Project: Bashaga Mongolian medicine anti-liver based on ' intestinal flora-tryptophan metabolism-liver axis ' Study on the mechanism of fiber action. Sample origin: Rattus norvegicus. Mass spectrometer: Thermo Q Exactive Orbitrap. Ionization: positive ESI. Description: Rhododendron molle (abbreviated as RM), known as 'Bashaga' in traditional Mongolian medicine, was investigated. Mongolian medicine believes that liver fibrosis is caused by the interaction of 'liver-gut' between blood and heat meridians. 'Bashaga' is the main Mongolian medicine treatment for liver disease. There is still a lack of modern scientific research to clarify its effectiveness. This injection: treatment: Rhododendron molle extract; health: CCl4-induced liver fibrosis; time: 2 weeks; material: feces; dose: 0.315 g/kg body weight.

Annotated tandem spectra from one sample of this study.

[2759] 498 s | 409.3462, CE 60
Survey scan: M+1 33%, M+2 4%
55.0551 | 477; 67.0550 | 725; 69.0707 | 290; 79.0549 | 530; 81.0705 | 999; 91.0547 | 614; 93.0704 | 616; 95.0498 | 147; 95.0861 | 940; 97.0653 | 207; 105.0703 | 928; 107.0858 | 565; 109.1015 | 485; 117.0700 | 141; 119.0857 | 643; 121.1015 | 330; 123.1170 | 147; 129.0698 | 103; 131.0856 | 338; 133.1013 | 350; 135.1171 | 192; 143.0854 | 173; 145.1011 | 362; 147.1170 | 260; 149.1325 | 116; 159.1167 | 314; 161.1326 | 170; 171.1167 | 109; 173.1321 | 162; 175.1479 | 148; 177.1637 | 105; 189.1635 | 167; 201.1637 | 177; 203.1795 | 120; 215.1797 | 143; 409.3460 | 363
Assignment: Composition C29H45O+; not identified further. Estimated probability 0.99.
Fragment ions: m/z 409.3460 C29H45O+ (precursor); m/z 215.1797 C16H23+; m/z 203.1795 C15H23+; m/z 201.1637 C15H21+; m/z 177.1637 C13H21+; m/z 171.1167 C13H15+; m/z 161.1326 C12H17+; m/z 159.1167 C12H15+; m/z 149.1325 C11H17+; m/z 147.1170 C11H15+; m/z 145.1011 C11H13+; m/z 143.0854 C11H11+; m/z 135.1171 C10H15+; m/z 133.1013 C10H13+; m/z 131.0856 C10H11+; m/z 129.0698 C10H9+; m/z 123.1170 C9H15+; m/z 121.1015 C9H13+; m/z 119.0857 C9H11+; m/z 117.0700 C9H9+; m/z 109.1015 C8H13+; m/z 107.0858 C8H11+; m/z 105.0703 C8H9+; m/z 97.0653 C6H9O+; m/z 95.0861 C7H11+; m/z 95.0498 C6H7O+; m/z 93.0704 C7H9+; m/z 91.0547 C7H7+; m/z 81.0705 C6H9+; m/z 79.0549 C6H7+; m/z 69.0707 C5H9+; m/z 67.0550 C5H7+; m/z 55.0551 C4H7+

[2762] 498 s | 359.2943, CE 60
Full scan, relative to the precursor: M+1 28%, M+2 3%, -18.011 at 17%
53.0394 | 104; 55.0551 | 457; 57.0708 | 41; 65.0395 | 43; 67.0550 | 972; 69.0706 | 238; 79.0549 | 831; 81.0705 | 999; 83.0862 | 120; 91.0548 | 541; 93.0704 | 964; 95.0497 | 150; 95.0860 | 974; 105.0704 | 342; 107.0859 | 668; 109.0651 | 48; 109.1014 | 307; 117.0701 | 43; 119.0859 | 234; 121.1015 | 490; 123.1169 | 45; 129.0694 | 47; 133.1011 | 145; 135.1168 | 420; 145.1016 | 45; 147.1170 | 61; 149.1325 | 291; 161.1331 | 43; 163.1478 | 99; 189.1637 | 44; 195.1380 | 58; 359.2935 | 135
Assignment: Composition C24H39O2+; not identified further. Estimated probability 1.00.
Fragment ions: m/z 359.2935 C24H39O2+ (precursor); m/z 195.1380 C12H19O2+; m/z 189.1637 C14H21+; m/z 161.1331 C12H17+; m/z 149.1325 C11H17+; m/z 147.1170 C11H15+; m/z 145.1016 C11H13+; m/z 135.1168 C10H15+; m/z 133.1011 C10H13+; m/z 129.0694 C10H9+; m/z 123.1169 C9H15+; m/z 121.1015 C9H13+; m/z 119.0859 C9H11+; m/z 117.0701 C9H9+; m/z 109.1014 C8H13+; m/z 109.0651 C7H9O+; m/z 107.0859 C8H11+; m/z 105.0704 C8H9+; m/z 95.0860 C7H11+; m/z 95.0497 C6H7O+; m/z 93.0704 C7H9+; m/z 91.0548 C7H7+; m/z 83.0862 C6H11+; m/z 81.0705 C6H9+; m/z 79.0549 C6H7+; m/z 69.0706 C5H9+; m/z 67.0550 C5H7+; m/z 65.0395 C5H5+; m/z 57.0708 C4H9+; m/z 55.0551 C4H7+; m/z 53.0394 C4H5+

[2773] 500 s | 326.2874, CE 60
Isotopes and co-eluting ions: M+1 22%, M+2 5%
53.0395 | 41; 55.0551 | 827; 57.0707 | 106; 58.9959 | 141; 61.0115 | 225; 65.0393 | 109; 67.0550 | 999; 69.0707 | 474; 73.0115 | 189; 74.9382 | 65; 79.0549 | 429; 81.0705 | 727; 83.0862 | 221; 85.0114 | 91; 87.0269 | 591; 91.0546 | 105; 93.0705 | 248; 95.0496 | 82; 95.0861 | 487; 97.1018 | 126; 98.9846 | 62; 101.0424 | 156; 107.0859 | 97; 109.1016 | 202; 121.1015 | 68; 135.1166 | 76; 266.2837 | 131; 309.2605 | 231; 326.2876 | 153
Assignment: Composition C20H40NS+; not identified further. Estimated probability 0.98.
Fragment ions: m/z 326.2876 C20H40NS+ (precursor); m/z 135.1166 C10H15+; m/z 121.1015 C9H13+; m/z 109.1016 C8H13+; m/z 107.0859 C8H11+; m/z 101.0424 C5H9S+; m/z 97.1018 C7H13+; m/z 95.0861 C7H11+; m/z 93.0705 C7H9+; m/z 91.0546 C7H7+; m/z 87.0269 C4H7S+; m/z 85.0114 C4H5S+; m/z 83.0862 C6H11+; m/z 81.0705 C6H9+; m/z 79.0549 C6H7+; m/z 73.0115 C3H5S+; m/z 69.0707 C5H9+; m/z 67.0550 C5H7+; m/z 65.0393 C5H5+; m/z 61.0115 C2H5S+; m/z 58.9959 C2H3S+; m/z 57.0707 C4H9+; m/z 55.0551 C4H7+; m/z 53.0395 C4H5+

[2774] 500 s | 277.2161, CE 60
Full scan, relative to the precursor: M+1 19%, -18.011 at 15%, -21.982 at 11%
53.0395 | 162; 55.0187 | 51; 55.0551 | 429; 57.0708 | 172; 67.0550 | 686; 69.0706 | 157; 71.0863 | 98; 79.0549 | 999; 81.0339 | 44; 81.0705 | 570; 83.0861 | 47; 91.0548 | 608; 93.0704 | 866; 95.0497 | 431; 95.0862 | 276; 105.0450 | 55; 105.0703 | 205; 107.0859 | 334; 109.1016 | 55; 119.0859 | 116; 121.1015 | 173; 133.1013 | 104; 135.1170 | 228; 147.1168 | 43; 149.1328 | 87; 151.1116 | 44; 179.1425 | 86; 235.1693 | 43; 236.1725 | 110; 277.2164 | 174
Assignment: Composition C18H29O2+; not identified further. Estimated probability 1.00.
Fragment ions: m/z 277.2164 C18H29O2+ (precursor); m/z 235.1693 C15H23O2+ (loss of C3H6); m/z 151.1116 C10H15O+; m/z 149.1328 C11H17+; m/z 147.1168 C11H15+; m/z 135.1170 C10H15+; m/z 133.1013 C10H13+; m/z 121.1015 C9H13+; m/z 119.0859 C9H11+; m/z 109.1016 C8H13+; m/z 107.0859 C8H11+; m/z 105.0703 C8H9+; m/z 95.0862 C7H11+; m/z 95.0497 C6H7O+; m/z 93.0704 C7H9+; m/z 91.0548 C7H7+; m/z 83.0861 C6H11+; m/z 81.0705 C6H9+; m/z 81.0339 C5H5O+; m/z 79.0549 C6H7+; m/z 71.0863 C5H11+; m/z 69.0706 C5H9+; m/z 67.0550 C5H7+; m/z 57.0708 C4H9+; m/z 55.0551 C4H7+; m/z 55.0187 C3H3O+; m/z 53.0395 C4H5+

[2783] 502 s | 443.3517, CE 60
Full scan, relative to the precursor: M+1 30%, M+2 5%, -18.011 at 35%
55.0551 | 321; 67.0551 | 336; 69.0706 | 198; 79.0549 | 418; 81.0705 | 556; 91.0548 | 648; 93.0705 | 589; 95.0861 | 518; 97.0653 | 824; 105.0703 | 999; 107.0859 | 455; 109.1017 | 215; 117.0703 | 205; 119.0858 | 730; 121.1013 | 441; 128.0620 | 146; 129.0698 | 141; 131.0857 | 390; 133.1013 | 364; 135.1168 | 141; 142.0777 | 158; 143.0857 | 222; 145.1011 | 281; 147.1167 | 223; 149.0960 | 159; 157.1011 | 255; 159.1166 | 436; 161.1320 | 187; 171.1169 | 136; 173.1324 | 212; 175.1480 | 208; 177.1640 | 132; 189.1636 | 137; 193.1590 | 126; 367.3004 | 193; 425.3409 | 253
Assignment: Composition C29H47O3+; not identified further. Estimated probability 1.00.
Fragment ions: m/z 367.3004 C26H39O+ (loss of C3H8O2); m/z 193.1590 C13H21O+; m/z 189.1636 C14H21+; m/z 177.1640 C13H21+; m/z 175.1480 C13H19+; m/z 173.1324 C13H17+; m/z 171.1169 C13H15+; m/z 159.1166 C12H15+; m/z 157.1011 C12H13+; m/z 149.0960 C10H13O+; m/z 147.1167 C11H15+; m/z 145.1011 C11H13+; m/z 143.0857 C11H11+; m/z 142.0777 C11H10+•; m/z 135.1168 C10H15+; m/z 133.1013 C10H13+; m/z 131.0857 C10H11+; m/z 129.0698 C10H9+; m/z 128.0620 C10H8+•; m/z 121.1013 C9H13+; m/z 119.0858 C9H11+; m/z 117.0703 C9H9+; m/z 109.1017 C8H13+; m/z 107.0859 C8H11+; m/z 105.0703 C8H9+; m/z 97.0653 C6H9O+; m/z 95.0861 C7H11+; m/z 93.0705 C7H9+; m/z 91.0548 C7H7+; m/z 81.0705 C6H9+; m/z 79.0549 C6H7+; m/z 69.0706 C5H9+; m/z 67.0551 C5H7+; m/z 55.0551 C4H7+

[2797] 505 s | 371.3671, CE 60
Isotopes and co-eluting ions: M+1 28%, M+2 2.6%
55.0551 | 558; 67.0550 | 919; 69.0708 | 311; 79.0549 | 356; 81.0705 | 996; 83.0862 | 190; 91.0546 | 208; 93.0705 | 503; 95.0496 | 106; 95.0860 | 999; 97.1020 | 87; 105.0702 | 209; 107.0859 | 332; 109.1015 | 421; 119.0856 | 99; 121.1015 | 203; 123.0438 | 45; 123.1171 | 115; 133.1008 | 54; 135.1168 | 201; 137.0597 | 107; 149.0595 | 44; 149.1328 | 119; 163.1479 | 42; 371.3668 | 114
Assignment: Composition C27H47+; not identified further. Estimated probability 0.90.
Fragment ions: m/z 371.3668 C27H47+ (precursor); m/z 163.1479 C12H19+; m/z 149.1328 C11H17+; m/z 135.1168 C10H15+; m/z 133.1008 C10H13+; m/z 123.1171 C9H15+; m/z 121.1015 C9H13+; m/z 119.0856 C9H11+; m/z 109.1015 C8H13+; m/z 107.0859 C8H11+; m/z 105.0702 C8H9+; m/z 97.1020 C7H13+; m/z 95.0860 C7H11+; m/z 93.0705 C7H9+; m/z 91.0546 C7H7+; m/z 83.0862 C6H11+; m/z 81.0705 C6H9+; m/z 79.0549 C6H7+; m/z 69.0708 C5H9+; m/z 67.0550 C5H7+; m/z 55.0551 C4H7+

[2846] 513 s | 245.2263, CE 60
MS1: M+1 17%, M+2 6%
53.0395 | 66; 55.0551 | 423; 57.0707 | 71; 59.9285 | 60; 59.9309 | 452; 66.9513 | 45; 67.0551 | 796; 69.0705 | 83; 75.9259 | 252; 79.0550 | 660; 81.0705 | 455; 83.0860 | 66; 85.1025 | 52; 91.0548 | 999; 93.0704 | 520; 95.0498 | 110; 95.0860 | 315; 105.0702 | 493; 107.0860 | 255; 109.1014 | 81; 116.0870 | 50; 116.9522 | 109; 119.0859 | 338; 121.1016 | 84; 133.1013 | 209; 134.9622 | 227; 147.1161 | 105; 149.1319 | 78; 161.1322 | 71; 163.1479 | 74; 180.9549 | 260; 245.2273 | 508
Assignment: Composition C18H29+; not identified further. Estimated probability 1.00.
Fragment ions: m/z 245.2273 C18H29+ (precursor); m/z 163.1479 C12H19+ (loss of C6H10); m/z 161.1322 C12H17+ (loss of C6H12); m/z 133.1013 C10H13+; m/z 121.1016 C9H13+; m/z 119.0859 C9H11+; m/z 109.1014 C8H13+; m/z 107.0860 C8H11+; m/z 105.0702 C8H9+; m/z 95.0860 C7H11+; m/z 93.0704 C7H9+; m/z 91.0548 C7H7+; m/z 85.1025 C6H13+; m/z 83.0860 C6H11+; m/z 81.0705 C6H9+; m/z 79.0550 C6H7+; m/z 69.0705 C5H9+; m/z 67.0551 C5H7+; m/z 57.0707 C4H9+; m/z 55.0551 C4H7+; m/z 53.0395 C4H5+

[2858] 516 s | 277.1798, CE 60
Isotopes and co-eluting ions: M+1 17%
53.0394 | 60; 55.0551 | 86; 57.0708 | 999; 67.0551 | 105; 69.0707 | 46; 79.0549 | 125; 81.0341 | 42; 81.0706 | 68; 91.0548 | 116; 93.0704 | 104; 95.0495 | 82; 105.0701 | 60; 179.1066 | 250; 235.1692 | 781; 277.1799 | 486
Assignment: Composition C17H25O3+; not identified further. Estimated probability 1.00.
Fragment ions: m/z 277.1799 C17H25O3+ (precursor); m/z 179.1066 C11H15O2+ (loss of C6H10O); m/z 105.0701 C8H9+; m/z 95.0495 C6H7O+; m/z 93.0704 C7H9+; m/z 91.0548 C7H7+; m/z 81.0706 C6H9+; m/z 81.0341 C5H5O+; m/z 79.0549 C6H7+; m/z 69.0707 C5H9+; m/z 67.0551 C5H7+; m/z 57.0708 C4H9+; m/z 55.0551 C4H7+; m/z 53.0394 C4H5+

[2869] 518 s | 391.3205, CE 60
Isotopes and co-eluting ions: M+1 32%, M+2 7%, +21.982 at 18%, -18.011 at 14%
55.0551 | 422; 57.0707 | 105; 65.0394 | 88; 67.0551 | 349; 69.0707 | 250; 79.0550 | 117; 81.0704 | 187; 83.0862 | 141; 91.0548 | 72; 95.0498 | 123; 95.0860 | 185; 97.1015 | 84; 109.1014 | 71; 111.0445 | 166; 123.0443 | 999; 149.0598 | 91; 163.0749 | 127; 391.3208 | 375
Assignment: Composition C25H43O3+; not identified further. Estimated probability 1.00.
Fragment ions: m/z 391.3208 C25H43O3+ (precursor); m/z 149.0598 C9H9O2+; m/z 123.0443 C7H7O2+; m/z 111.0445 C6H7O2+; m/z 109.1014 C8H13+; m/z 97.1015 C7H13+; m/z 95.0860 C7H11+; m/z 95.0498 C6H7O+; m/z 91.0548 C7H7+; m/z 83.0862 C6H11+; m/z 81.0704 C6H9+; m/z 79.0550 C6H7+; m/z 69.0707 C5H9+; m/z 67.0551 C5H7+; m/z 65.0394 C5H5+; m/z 57.0707 C4H9+; m/z 55.0551 C4H7+

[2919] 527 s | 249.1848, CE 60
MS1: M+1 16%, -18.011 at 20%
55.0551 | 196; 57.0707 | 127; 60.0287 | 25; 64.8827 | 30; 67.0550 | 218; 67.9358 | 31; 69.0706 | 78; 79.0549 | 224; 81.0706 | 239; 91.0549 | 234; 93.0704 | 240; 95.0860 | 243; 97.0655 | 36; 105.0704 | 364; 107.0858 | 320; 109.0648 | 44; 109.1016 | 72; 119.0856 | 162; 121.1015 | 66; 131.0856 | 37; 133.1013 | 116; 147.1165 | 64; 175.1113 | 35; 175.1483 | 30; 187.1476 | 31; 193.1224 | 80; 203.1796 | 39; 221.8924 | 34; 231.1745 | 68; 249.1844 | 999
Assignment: Unknown.

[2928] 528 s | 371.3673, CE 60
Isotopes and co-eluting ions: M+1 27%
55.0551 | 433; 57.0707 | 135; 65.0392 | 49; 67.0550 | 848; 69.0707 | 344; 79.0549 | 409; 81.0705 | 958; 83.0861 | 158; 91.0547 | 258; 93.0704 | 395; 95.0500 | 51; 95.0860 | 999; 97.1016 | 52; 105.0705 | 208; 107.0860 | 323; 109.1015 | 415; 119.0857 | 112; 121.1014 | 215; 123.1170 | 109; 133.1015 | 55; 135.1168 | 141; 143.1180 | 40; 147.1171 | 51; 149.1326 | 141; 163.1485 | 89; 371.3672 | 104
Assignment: Composition C27H47+; not identified further. Estimated probability 0.90.
Fragment ions: m/z 371.3672 C27H47+ (precursor); m/z 163.1485 C12H19+; m/z 149.1326 C11H17+; m/z 147.1171 C11H15+; m/z 135.1168 C10H15+; m/z 133.1015 C10H13+; m/z 123.1170 C9H15+; m/z 121.1014 C9H13+; m/z 119.0857 C9H11+; m/z 109.1015 C8H13+; m/z 107.0860 C8H11+; m/z 105.0705 C8H9+; m/z 97.1016 C7H13+; m/z 95.0860 C7H11+; m/z 93.0704 C7H9+; m/z 91.0547 C7H7+; m/z 83.0861 C6H11+; m/z 81.0705 C6H9+; m/z 79.0549 C6H7+; m/z 69.0707 C5H9+; m/z 67.0550 C5H7+; m/z 65.0392 C5H5+; m/z 57.0707 C4H9+; m/z 55.0551 C4H7+

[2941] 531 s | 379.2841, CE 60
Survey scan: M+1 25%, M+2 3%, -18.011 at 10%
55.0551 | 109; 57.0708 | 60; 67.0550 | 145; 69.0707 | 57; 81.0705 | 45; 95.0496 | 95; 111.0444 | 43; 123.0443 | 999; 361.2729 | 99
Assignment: Composition C23H39O4+; not identified further. Estimated probability 1.00.
Fragment ions: m/z 123.0443 C7H7O2+; m/z 111.0444 C6H7O2+; m/z 95.0496 C6H7O+; m/z 81.0705 C6H9+; m/z 69.0707 C5H9+; m/z 67.0550 C5H7+; m/z 57.0708 C4H9+; m/z 55.0551 C4H7+

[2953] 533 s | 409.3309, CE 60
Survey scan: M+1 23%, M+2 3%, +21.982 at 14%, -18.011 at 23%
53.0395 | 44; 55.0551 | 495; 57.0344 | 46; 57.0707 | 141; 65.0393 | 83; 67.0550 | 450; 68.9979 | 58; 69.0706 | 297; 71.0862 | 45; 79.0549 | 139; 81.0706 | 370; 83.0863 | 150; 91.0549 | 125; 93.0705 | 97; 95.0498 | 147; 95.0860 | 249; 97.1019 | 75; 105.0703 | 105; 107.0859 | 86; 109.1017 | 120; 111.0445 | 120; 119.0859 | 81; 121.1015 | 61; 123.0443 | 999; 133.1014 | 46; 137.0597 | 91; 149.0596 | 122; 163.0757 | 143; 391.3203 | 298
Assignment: Likely formula C25H44O4 ([M+H]+, ion C25H45O4+). Estimated probability 0.99.
Fragment ions: m/z 163.0757 C10H11O2+; m/z 149.0596 C9H9O2+; m/z 137.0597 C8H9O2+; m/z 133.1014 C10H13+; m/z 123.0443 C7H7O2+; m/z 121.1015 C9H13+; m/z 119.0859 C9H11+; m/z 111.0445 C6H7O2+; m/z 109.1017 C8H13+; m/z 107.0859 C8H11+; m/z 105.0703 C8H9+; m/z 97.1019 C7H13+; m/z 95.0860 C7H11+; m/z 95.0498 C6H7O+; m/z 93.0705 C7H9+; m/z 91.0549 C7H7+; m/z 83.0863 C6H11+; m/z 81.0706 C6H9+; m/z 79.0549 C6H7+; m/z 71.0862 C5H11+; m/z 69.0706 C5H9+; m/z 68.9979 C3HO2+; m/z 67.0550 C5H7+; m/z 65.0393 C5H5+; m/z 57.0707 C4H9+; m/z 57.0344 C3H5O+; m/z 55.0551 C4H7+; m/z 53.0395 C4H5+

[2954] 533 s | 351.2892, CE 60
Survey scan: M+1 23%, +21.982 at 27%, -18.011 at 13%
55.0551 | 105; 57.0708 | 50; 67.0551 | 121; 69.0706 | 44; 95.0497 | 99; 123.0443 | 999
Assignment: Likely formula C22H38O3 ([M+H]+, ion C22H39O3+). Estimated probability 0.97.
Fragment ions: m/z 123.0443 C7H7O2+; m/z 95.0497 C6H7O+; m/z 69.0706 C5H9+; m/z 67.0551 C5H7+; m/z 57.0708 C4H9+; m/z 55.0551 C4H7+
Chance of each structure for C22H38O3 [M+H]+: 5-(15-hydroxyhexadecyl)benzene-1,3-diol, CC(O)CCCCCCCCCCCCCCc1cc(O)cc(O)c1, p=0.19; CCCCCCCCCCCCCCC(O)Cc1cc(O)cc(O)c1 (in silico), p=0.10; not listed, p=0.71

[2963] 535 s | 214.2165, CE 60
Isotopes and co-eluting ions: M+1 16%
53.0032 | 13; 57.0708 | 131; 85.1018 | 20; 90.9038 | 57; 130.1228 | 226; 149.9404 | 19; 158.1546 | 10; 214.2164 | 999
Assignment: Likely formula C13H27NO ([M+H]+, ion C13H28NO+). Estimated probability 1.00.
Fragment ions: m/z 214.2164 C13H28NO+ (precursor); m/z 158.1546 C9H20NO+ (loss of C4H8); m/z 130.1228 C7H16NO+ (loss of C6H12); m/z 85.1018 C6H13+; m/z 57.0708 C4H9+
Chance of each structure for C13H27NO [M+H]+: N-hexylheptanamide, CCCCCCNC(=O)CCCCCC, p=0.14; not listed, p=0.86

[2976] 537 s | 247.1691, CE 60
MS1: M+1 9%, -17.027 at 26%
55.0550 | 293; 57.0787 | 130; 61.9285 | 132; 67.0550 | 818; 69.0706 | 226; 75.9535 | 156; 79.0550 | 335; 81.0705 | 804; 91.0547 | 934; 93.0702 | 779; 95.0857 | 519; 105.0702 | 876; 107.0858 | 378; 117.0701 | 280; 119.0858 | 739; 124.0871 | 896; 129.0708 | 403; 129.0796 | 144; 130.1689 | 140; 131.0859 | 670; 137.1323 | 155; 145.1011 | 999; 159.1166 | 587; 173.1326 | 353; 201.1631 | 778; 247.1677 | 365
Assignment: Composition C16H23O2+; not identified further. Estimated probability 1.00.
Fragment ions: m/z 247.1677 C16H23O2+ (precursor); m/z 173.1326 C13H17+ (loss of C3H6O2); m/z 159.1166 C12H15+ (loss of C4H8O2); m/z 145.1011 C11H13+; m/z 137.1323 C10H17+; m/z 131.0859 C10H11+; m/z 129.0708 C10H9+; m/z 119.0858 C9H11+; m/z 117.0701 C9H9+; m/z 107.0858 C8H11+; m/z 105.0702 C8H9+; m/z 95.0857 C7H11+; m/z 93.0702 C7H9+; m/z 91.0547 C7H7+; m/z 81.0705 C6H9+; m/z 79.0550 C6H7+; m/z 69.0706 C5H9+; m/z 67.0550 C5H7+; m/z 55.0550 C4H7+

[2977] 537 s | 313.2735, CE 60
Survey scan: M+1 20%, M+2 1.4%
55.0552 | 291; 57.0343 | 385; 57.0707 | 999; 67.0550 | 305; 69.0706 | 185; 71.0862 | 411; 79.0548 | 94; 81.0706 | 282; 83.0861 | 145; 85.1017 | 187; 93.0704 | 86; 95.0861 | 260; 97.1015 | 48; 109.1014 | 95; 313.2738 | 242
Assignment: Lipid MG 16:0 (C19H38O4, [M+H-H2O]+); chains and positions are not fixed. Estimated probability 0.90.
Fragment ions: m/z 313.2738 C19H37O3+ (precursor); m/z 109.1014 C8H13+; m/z 97.1015 C7H13+; m/z 95.0861 C7H11+; m/z 93.0704 C7H9+; m/z 85.1017 C6H13+; m/z 83.0861 C6H11+; m/z 81.0706 C6H9+; m/z 79.0548 C6H7+; m/z 71.0862 C5H11+; m/z 69.0706 C5H9+; m/z 67.0550 C5H7+; m/z 57.0707 C4H9+; m/z 57.0343 C3H5O+; m/z 55.0552 C4H7+

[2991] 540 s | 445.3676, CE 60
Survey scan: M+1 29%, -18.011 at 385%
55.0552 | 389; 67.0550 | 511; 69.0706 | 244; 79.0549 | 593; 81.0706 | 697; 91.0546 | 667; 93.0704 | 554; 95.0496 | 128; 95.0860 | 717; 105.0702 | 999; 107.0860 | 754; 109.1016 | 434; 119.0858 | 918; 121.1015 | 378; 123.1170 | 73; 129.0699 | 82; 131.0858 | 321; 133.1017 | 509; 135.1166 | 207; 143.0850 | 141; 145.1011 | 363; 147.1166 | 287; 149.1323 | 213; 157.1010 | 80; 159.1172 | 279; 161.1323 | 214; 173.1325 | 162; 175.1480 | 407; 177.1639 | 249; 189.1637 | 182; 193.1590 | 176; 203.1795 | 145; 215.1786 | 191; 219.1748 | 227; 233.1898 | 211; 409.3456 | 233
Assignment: Composition C29H49O3+; not identified further. Estimated probability 1.00.
Fragment ions: m/z 219.1748 C15H23O+; m/z 203.1795 C15H23+; m/z 193.1590 C13H21O+; m/z 189.1637 C14H21+; m/z 177.1639 C13H21+; m/z 175.1480 C13H19+; m/z 173.1325 C13H17+; m/z 161.1323 C12H17+; m/z 159.1172 C12H15+; m/z 157.1010 C12H13+; m/z 149.1323 C11H17+; m/z 147.1166 C11H15+; m/z 145.1011 C11H13+; m/z 135.1166 C10H15+; m/z 133.1017 C10H13+; m/z 131.0858 C10H11+; m/z 129.0699 C10H9+; m/z 123.1170 C9H15+; m/z 121.1015 C9H13+; m/z 119.0858 C9H11+; m/z 109.1016 C8H13+; m/z 107.0860 C8H11+; m/z 105.0702 C8H9+; m/z 95.0860 C7H11+; m/z 95.0496 C6H7O+; m/z 93.0704 C7H9+; m/z 91.0546 C7H7+; m/z 81.0706 C6H9+; m/z 79.0549 C6H7+; m/z 69.0706 C5H9+; m/z 67.0550 C5H7+; m/z 55.0552 C4H7+
